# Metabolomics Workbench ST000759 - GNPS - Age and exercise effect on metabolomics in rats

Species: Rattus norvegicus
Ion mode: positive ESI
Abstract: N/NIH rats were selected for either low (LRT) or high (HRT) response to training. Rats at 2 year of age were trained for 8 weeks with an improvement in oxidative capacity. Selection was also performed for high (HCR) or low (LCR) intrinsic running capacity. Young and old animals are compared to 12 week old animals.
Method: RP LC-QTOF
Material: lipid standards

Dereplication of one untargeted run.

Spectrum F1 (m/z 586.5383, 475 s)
(551.5021,100%)(C35H67O4+ loss of H2O + NH3) (313.2744,25%)(C19H37O3+) (586.5349,19%)(C35H72NO5+ precursor) (569.4364,5%) (413.2649,5%) (285.2445,2%) (341.3004,2%)
ID: Fragments are those of a diacylglycerol. Mass fits DG 16:0_16:0, C35H68O5, as [M+NH4]+.

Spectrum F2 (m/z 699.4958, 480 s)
(699.4882,100%)(C37H73NaO8P+ precursor) (601.5164,24%)(C37H70NaO4+ loss of H3PO4) (579.5327,16%)(C35H72NaO4+ loss of C2HO4P) (697.2617,1%) (120.9649,1%) (550.6333,1%) (429.2375,1%)
ID: Likely formula C37H73O8P ([M+Na]+, ion C37H73NaO8P+). Class: Glycerophospholipids. Confidence 0.99.

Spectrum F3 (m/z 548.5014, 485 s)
(475.4146,100%)(C31H55O3+ loss of C4H11N) (419.3520,91%)(C27H47O3+ loss of C8H19N) (548.5035,76%)(C35H66NO3+ precursor) (149.0601,46%)(C9H9O2+) (167.0706,23%)(C9H11O3+) (107.0503,20%)(C7H7O+) (531.4771,15%)(C35H63O3+ loss of NH3) (163.1122,7%)(C11H15O+) (205.1228,4%) (219.1744,4%)
ID: The ion is C35H66NO3+. Class: Fatty Acyls. Confidence 1.00.

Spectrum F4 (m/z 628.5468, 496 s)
(628.5493,100%)(C37H74NO6+ precursor) (411.3467,47%)(C25H47O4+) (467.4087,40%)(C29H55O4+ loss of C8H19NO2) (383.3157,37%)(C23H43O4+) (439.3778,18%)(C27H51O4+ loss of C10H23NO2) (355.2843,7%)(C21H39O4+) (495.4412,4%)(C31H59O4+ loss of C6H15NO2) (183.1742,2%)(C12H23O+) (127.1121,1%) (523.4716,1%)
ID: Lipid: TG 34:0 (C37H70O6, [M+NH4]+).

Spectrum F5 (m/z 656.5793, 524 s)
(656.5814,100%)(C39H78NO6+ precursor) (439.3780,69%)(C27H51O4+) (495.4396,28%)(C31H59O4+ loss of C8H19NO2) (383.3155,28%)(C23H43O4+) (411.3461,19%)(C25H47O4+) (467.4081,13%)(C29H55O4+ loss of C10H23NO2) (591.3763,5%) (523.4720,4%)(C33H63O4+ loss of C6H15NO2) (309.0449,4%) (183.1737,2%) (621.4215,2%) (551.5051,2%) (369.2991,2%) (355.2843,1%)
ID: [M+NH4]+ of TG 36:0, C39H74O6 (rule-based lipid annotation).

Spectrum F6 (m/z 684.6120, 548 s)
(684.6123,100%)(C41H82NO6+ precursor) (467.4081,49%)(C29H55O4+) (439.3769,25%)(C27H51O4+) (523.4697,18%)(C33H63O4+ loss of C8H19NO2) (411.3463,17%)(C25H47O4+) (383.3155,12%)(C23H43O4+) (495.4412,9%)(C31H59O4+ loss of C10H23NO2) (551.5033,6%)(C35H67O4+ loss of C6H15NO2) (183.1730,1%)
ID: triacylglycerol; TG 38:0; C41H78O6; [M+NH4]+.

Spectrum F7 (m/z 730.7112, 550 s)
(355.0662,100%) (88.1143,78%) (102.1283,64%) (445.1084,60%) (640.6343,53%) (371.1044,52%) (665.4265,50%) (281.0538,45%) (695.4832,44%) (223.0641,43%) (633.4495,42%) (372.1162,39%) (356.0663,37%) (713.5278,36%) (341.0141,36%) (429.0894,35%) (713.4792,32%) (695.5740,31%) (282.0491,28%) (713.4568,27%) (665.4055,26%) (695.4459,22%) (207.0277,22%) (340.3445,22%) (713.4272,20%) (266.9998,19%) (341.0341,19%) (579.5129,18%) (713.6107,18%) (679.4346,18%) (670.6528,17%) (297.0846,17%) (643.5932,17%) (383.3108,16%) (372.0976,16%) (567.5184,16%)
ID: No confident match or formula.

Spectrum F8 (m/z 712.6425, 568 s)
(712.6417,100%)(C43H86NO6+ precursor) (495.4387,55%)(C31H59O4+) (439.3772,31%)(C27H51O4+) (467.4079,27%)(C29H55O4+) (523.4730,10%)(C33H63O4+ loss of C10H23NO2) (551.5023,9%)(C35H67O4+ loss of C8H19NO2) (411.3451,7%)(C25H47O4+) (183.1746,2%) (710.3724,1%)
ID: triacylglycerol; TG 40:0; C43H82O6; [M+NH4]+.
